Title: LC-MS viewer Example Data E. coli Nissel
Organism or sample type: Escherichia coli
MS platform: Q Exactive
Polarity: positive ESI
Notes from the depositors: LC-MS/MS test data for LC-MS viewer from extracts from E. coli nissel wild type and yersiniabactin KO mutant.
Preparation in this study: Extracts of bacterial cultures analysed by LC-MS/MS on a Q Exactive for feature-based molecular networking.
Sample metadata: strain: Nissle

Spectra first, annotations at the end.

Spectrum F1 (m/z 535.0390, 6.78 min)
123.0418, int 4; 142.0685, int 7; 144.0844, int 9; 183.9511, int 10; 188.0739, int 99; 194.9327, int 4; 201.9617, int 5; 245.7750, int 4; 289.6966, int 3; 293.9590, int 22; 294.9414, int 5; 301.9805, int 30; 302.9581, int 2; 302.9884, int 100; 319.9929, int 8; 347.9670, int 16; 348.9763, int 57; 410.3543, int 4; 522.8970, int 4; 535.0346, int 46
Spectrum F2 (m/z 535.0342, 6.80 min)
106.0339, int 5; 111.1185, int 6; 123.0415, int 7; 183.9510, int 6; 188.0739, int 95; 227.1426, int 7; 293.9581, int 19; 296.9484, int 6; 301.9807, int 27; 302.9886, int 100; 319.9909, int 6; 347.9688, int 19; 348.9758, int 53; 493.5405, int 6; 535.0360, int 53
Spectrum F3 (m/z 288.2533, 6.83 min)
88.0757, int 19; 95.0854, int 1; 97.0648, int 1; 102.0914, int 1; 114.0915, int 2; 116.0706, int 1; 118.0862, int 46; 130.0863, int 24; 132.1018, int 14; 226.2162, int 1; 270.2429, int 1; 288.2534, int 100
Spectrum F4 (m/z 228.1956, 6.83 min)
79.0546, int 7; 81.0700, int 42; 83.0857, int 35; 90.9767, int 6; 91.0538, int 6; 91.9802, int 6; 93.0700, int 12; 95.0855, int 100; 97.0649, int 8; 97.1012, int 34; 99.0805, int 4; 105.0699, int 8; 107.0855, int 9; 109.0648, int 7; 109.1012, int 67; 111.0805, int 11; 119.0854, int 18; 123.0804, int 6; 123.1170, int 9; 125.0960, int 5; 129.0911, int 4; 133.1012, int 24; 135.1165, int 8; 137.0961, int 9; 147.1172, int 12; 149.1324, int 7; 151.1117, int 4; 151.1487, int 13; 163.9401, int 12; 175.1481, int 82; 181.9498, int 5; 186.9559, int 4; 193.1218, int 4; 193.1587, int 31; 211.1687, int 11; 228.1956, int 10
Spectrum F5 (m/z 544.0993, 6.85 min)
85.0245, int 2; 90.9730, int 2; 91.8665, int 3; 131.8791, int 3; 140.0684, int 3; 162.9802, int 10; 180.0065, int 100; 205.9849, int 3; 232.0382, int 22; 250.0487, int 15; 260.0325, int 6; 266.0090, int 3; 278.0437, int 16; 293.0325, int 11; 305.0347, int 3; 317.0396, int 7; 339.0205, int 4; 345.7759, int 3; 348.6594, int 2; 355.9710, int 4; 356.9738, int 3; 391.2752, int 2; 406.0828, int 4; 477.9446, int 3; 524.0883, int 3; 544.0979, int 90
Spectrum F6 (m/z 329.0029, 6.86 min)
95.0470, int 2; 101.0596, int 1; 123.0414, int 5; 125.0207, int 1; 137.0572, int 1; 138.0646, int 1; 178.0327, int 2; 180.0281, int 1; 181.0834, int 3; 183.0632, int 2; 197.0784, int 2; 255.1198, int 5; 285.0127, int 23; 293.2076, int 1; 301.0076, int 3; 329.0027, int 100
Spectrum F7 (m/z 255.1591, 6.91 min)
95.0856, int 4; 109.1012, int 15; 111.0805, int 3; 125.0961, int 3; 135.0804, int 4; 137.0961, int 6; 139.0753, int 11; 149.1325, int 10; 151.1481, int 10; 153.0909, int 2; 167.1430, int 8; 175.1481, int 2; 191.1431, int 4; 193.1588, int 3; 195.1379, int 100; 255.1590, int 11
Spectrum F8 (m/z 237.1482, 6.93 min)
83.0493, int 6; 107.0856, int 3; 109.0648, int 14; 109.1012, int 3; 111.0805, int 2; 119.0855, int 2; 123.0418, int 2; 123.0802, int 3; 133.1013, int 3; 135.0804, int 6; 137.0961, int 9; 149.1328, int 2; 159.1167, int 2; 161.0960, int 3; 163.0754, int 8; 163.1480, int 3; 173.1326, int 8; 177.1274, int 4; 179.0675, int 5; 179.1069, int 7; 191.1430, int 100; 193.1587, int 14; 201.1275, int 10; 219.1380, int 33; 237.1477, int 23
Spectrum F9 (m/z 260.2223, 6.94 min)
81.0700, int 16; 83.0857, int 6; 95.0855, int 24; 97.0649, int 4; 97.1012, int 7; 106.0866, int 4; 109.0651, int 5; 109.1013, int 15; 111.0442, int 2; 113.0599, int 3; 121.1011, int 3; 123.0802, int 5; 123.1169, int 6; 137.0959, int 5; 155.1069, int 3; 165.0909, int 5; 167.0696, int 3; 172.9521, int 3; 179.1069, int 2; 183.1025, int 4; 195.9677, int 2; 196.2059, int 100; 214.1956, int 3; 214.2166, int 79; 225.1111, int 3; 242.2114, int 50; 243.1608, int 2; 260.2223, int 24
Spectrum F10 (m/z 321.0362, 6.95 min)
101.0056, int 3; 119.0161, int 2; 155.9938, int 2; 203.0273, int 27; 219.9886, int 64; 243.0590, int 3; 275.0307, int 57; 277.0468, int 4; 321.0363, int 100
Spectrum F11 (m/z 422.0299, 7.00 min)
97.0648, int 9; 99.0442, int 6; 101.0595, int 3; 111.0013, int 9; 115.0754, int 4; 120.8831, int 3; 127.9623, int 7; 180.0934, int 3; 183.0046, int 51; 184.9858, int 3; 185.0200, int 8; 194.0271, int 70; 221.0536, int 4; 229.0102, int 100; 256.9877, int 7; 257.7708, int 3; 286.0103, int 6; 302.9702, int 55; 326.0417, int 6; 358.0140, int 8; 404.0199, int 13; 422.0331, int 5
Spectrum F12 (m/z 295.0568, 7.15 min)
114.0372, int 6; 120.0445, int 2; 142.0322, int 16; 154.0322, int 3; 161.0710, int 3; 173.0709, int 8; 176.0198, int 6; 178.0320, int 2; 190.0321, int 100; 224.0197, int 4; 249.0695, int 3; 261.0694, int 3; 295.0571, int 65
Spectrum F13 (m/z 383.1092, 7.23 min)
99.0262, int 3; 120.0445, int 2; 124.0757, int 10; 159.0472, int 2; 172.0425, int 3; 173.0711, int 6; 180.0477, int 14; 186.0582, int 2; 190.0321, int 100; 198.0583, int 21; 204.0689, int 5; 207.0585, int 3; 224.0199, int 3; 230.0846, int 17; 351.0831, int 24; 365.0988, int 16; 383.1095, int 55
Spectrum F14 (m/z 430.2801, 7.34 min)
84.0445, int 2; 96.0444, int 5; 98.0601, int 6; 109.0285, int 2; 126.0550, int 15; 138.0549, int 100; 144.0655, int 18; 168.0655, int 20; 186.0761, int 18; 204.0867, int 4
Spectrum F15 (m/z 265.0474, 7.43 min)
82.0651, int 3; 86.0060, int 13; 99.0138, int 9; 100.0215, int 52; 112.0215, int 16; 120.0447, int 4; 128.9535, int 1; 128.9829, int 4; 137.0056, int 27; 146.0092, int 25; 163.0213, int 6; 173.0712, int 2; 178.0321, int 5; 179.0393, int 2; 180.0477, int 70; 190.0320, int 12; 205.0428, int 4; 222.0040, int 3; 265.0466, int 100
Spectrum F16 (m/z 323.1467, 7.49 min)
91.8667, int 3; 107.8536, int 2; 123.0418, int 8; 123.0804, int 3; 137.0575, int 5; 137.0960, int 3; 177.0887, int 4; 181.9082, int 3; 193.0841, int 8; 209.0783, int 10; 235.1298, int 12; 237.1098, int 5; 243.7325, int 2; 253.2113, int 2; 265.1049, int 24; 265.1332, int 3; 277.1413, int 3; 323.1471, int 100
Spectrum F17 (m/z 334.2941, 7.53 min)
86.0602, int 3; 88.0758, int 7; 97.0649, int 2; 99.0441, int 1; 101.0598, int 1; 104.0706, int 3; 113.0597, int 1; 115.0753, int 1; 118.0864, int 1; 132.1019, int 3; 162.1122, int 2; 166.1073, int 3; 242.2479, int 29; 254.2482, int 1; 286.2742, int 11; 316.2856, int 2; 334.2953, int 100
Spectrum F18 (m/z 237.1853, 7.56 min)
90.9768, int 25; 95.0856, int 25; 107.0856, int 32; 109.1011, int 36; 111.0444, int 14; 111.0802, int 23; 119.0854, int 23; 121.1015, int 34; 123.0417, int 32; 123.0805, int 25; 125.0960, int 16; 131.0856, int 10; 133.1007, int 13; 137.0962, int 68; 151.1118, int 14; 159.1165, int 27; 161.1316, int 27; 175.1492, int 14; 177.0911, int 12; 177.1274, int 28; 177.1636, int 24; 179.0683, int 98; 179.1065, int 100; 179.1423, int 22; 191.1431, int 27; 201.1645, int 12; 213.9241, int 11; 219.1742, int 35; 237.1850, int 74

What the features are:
F1 (535.0390): Unassigned.
F2 (535.0342): No annotation.
F3 (288.2533): Composition C16H34NO3+; not identified further.
Peak formulas, by exact mass: 288.2534: C16H34NO3+ (precursor); 132.1018: C6H14NO2+; 130.0863: C6H12NO2+; 118.0862: C5H12NO2+; 88.0757: C4H10NO+
F4 (228.1956): Composition C13H26NO2+; not identified further. Class: Fatty Acyls.
Peak formulas, by exact mass: 228.1956: C13H26NO2+ (precursor); 211.1687: C13H23O2+ (loss of NH3); 193.1587: C13H21O+ (loss of H2O + NH3); 175.1481: C13H19+ (loss of 2 H2O + NH3); 151.1487: C11H19+ (loss of C2H7NO2); 149.1324: C11H17+ (loss of C2H9NO2); 147.1172: C11H15+ (loss of C2H11NO2); 135.1165: C10H15+ (loss of C3H11NO2); 133.1012: C10H13+ (loss of C3H13NO2); 125.0960: C8H13O+; 123.1170: C9H15+; 123.0804: C8H11O+; 119.0854: C9H11+; 111.0805: C7H11O+; 109.1012: C8H13+; 109.0648: C7H9O+; 107.0855: C8H11+; 105.0699: C8H9+; 99.0805: C6H11O+; 97.1012: C7H13+; 97.0649: C6H9O+; 95.0855: C7H11+; 93.0700: C7H9+; 91.0538: C7H7+; 83.0857: C6H11+; 81.0700: C6H9+; 79.0546: C6H7+
F5 (544.0993): Not annotated.
F6 (329.0029): Likely formula C13H10N2O3S2 ([M+Na]+, ion C13H10N2NaO3S2+). Class: Carboxylic acids and derivatives. This ion alone may not settle the call. Estimated probability 0.93.
Peak formulas, by exact mass: 329.0027: C13H10N2NaO3S2+ (precursor); 301.0076: C12H10N2NaO2S2+ (loss of CO); 285.0127: C12H10N2NaOS2+ (loss of CO2); 178.0327: C9H8NOS+
F7 (255.1591): Composition C14H23O4+; not identified further.
Peak formulas, by exact mass: 255.1590: C14H23O4+ (precursor); 195.1379: C12H19O2+ (loss of C2H4O2); 191.1431: C13H19O+ (loss of CH2O2 + H2O); 167.1430: C11H19O+ (loss of C3H4O3); 151.1481: C11H19+; 149.1325: C11H17+; 139.0753: C8H11O2+; 137.0961: C9H13O+; 109.1012: C8H13+; 95.0856: C7H11+
F8 (237.1482): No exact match. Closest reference: a known compound, CC(C(=O)O)=C1CCC2(C)CCC(O)C(C)C2C1=O ([M+H]+ 267.1591), shifted by -30.0106 (-CH2O). So [M+H]+ of C14H20O3. The formula is firmer than the structure.
Peak formulas, by exact mass: 237.1477: C14H21O3+ (precursor); 219.1380: C14H19O2+ (loss of H2O); 201.1275: C14H17O+ (loss of 2 H2O); 193.1587: C13H21O+ (loss of CO2); 191.1430: C13H19O+ (loss of CH2O2); 177.1274: C12H17O+ (loss of C2H4O2); 173.1326: C13H17+ (loss of CH2O2 + H2O); 163.1480: C12H19+ (loss of C2H2O3); 161.0960: C11H13O+ (loss of C3H8O2); 159.1167: C12H15+ (loss of C2H6O3); 137.0961: C9H13O+; 133.1013: C10H13+; 123.0802: C8H11O+; 119.0855: C9H11+; 111.0805: C7H11O+; 109.1012: C8H13+; 109.0648: C7H9O+; 107.0856: C8H11+; 83.0493: C5H7O+
F9 (260.2223): Composition C14H30NO3+; not identified further.
Peak formulas, by exact mass: 260.2223: C14H30NO3+ (precursor); 242.2114: C14H28NO2+ (loss of H2O); 214.2166: C13H28NO+ (loss of CH2O2); 196.2059: C13H26N+ (loss of CH2O2 + H2O); 137.0959: C9H13O+; 123.1169: C9H15+; 123.0802: C8H11O+; 109.1013: C8H13+; 109.0651: C7H9O+; 97.1012: C7H13+; 97.0649: C6H9O+; 95.0855: C7H11+; 83.0857: C6H11+; 81.0700: C6H9+
F10 (321.0362): Likely formula C14H12N2O3S2 ([M+H]+, ion C14H13N2O3S2+).
Peak formulas, by exact mass: 321.0363: C14H13N2O3S2+ (precursor); 277.0468: C13H13N2OS2+ (loss of CO2); 275.0307: C13H11N2OS2+ (loss of CH2O2); 243.0590: C13H11N2OS+ (loss of CH2O2S); 219.9886: C10H6NOS2+; 203.0273: C10H7N2OS+; 101.0056: C4H5OS+
Ranked candidates for C14H12N2O3S2 [M+H]+: 15% CC1(C(=O)O)CSC(c2csc(-c3ccccc3O)n2)=N1 (in silico); 85% not listed
F11 (422.0299): Likely formula C17H15N3O4S3 ([M+H]+, ion C17H16N3O4S3+). Estimated probability 0.95.
Peak formulas, by exact mass: 422.0331: C17H16N3O4S3+ (precursor); 404.0199: C17H14N3O3S3+ (loss of H2O); 358.0140: C16H12N3OS3+ (loss of CH2O2 + H2O); 326.0417: C16H12N3OS2+ (loss of CH4O3S); 302.9702: C13H7N2OS3+; 286.0103: C13H8N3OS2+; 256.9877: C9H9N2OS3+; 194.0271: C9H8NO2S+; 185.0200: C7H9N2S2+; 183.0046: C7H7N2S2+; 127.9623: C4H2NS2+; 111.0013: C4H3N2S+; 99.0442: C5H7O2+; 97.0648: C6H9O+
F12 (295.0568): Likely formula C13H14N2O2S2 ([M+H]+, ion C13H15N2O2S2+).
Peak formulas, by exact mass: 295.0571: C13H15N2O2S2+ (precursor); 190.0321: C10H8NOS+; 176.0198: C6H10NOS2+; 173.0709: C10H9N2O+; 142.0322: C6H8NOS+; 114.0372: C5H8NS+
Ranked candidates for C13H14N2O2S2 [M+H]+: 20% O=CC1CSC(C2CSC(c3ccccc3O)=N2)N1 (in silico); 80% not listed
F13 (383.1092): Likely formula C17H22N2O4S2 ([M+H]+, ion C17H23N2O4S2+).
Peak formulas, by exact mass: 383.1095: C17H23N2O4S2+ (precursor); 365.0988: C17H21N2O3S2+ (loss of H2O); 351.0831: C16H19N2O3S2+ (loss of CH4O); 230.0846: C10H16NO3S+; 204.0689: C8H14NO3S+; 198.0583: C9H12NO2S+; 190.0321: C10H8NOS+; 180.0477: C9H10NOS+; 173.0711: C10H9N2O+; 124.0757: C7H10NO+
Ranked candidates for C17H22N2O4S2 [M+H]+: 11% COC(=O)CCC(O)C1CSC(C2CSC(c3ccccc3O)=N2)N1 (in silico); 7% COC(=O)C(C)C(O)C1CSC(C2CSC(c3ccccc3O)=N2)N1 (in silico); 82% not listed
F14 (430.2801): Composition C22H40NO7+; not identified further.
Peak formulas, by exact mass: 186.0761: C8H12NO4+; 168.0655: C8H10NO3+; 144.0655: C6H10NO3+; 138.0549: C7H8NO2+; 126.0550: C6H8NO2+; 98.0601: C5H8NO+; 96.0444: C5H6NO+
Ranked candidates for C22H41NO8 [M+H-H2O]+: 9% CCCCCCCCCCCC(O)CC(=O)OC1C(O)C(CO)OC(O)C1NC(C)=O; 91% not listed
F15 (265.0474): Likely formula C12H12N2OS2 ([M+H]+, ion C12H13N2OS2+).
Peak formulas, by exact mass: 265.0466: C12H13N2OS2+ (precursor); 205.0428: C10H9N2OS+ (loss of C2H4S); 190.0320: C10H8NOS+ (loss of C2H5NS); 180.0477: C9H10NOS+ (loss of C3H3NS); 178.0321: C9H8NOS+ (loss of C3H5NS); 163.0213: C9H7OS+; 146.0092: C5H8NS2+; 137.0056: C7H5OS+; 128.9829: C5H5S2+; 120.0447: C7H6NO+; 112.0215: C5H6NS+; 100.0215: C4H6NS+; 86.0060: C3H4NS+; 82.0651: C5H8N+
Ranked candidates for C12H12N2OS2 [M+H]+: 15% Oc1ccccc1C1=NC(C2N=CCS2)CS1 (in silico); 85% not listed
F16 (323.1467): Composition C15H24NaO6+; not identified further. Possibly formed in the source.
Peak formulas, by exact mass: 323.1471: C15H24NaO6+ (precursor); 277.1413: C14H22NaO4+ (loss of CH2O2); 265.1049: C12H18NaO5+ (loss of C3H6O); 237.1098: C11H18NaO4+ (loss of C4H6O2); 235.1298: C12H20NaO3+ (loss of C3H4O3); 209.0783: C9H14NaO4+; 193.0841: C9H14NaO3+; 177.0887: C9H14NaO2+; 137.0960: C9H13O+; 137.0575: C6H10NaO2+; 123.0804: C8H11O+; 123.0418: C5H8NaO2+
F17 (334.2941): Composition C18H40NO4+; not identified further. Class: Organonitrogen compounds. Estimated probability 0.99.
Peak formulas, by exact mass: 334.2953: C18H40NO4+ (precursor); 316.2856: C18H38NO3+ (loss of H2O); 286.2742: C17H36NO2+ (loss of CH4O2); 254.2482: C16H32NO+ (loss of C2H8O3); 242.2479: C15H32NO+ (loss of C3H8O3); 166.1073: C6H16NO4+; 162.1122: C7H16NO3+; 132.1019: C6H14NO2+; 104.0706: C4H10NO2+; 97.0649: C6H9O+; 88.0758: C4H10NO+; 86.0602: C4H8NO+
F18 (237.1853): Composition C15H25O2+; not identified further.
Peak formulas, by exact mass: 237.1850: C15H25O2+ (precursor); 219.1742: C15H23O+ (loss of H2O); 201.1645: C15H21+ (loss of 2 H2O); 191.1431: C13H19O+ (loss of C2H6O); 179.1423: C12H19O+ (loss of C3H6O); 179.1065: C11H15O2+ (loss of C4H10); 177.1636: C13H21+ (loss of C2H4O2); 177.1274: C12H17O+ (loss of C3H8O); 175.1492: C13H19+ (loss of C2H6O2); 161.1316: C12H17+ (loss of C3H8O2); 159.1165: C12H15+ (loss of C3H10O2); 151.1118: C10H15O+ (loss of C5H10O); 137.0962: C9H13O+; 133.1007: C10H13+; 125.0960: C8H13O+; 123.0805: C8H11O+; 121.1015: C9H13+; 119.0854: C9H11+; 111.0802: C7H11O+; 111.0444: C6H7O2+; 109.1011: C8H13+; 107.0856: C8H11+; 95.0856: C7H11+
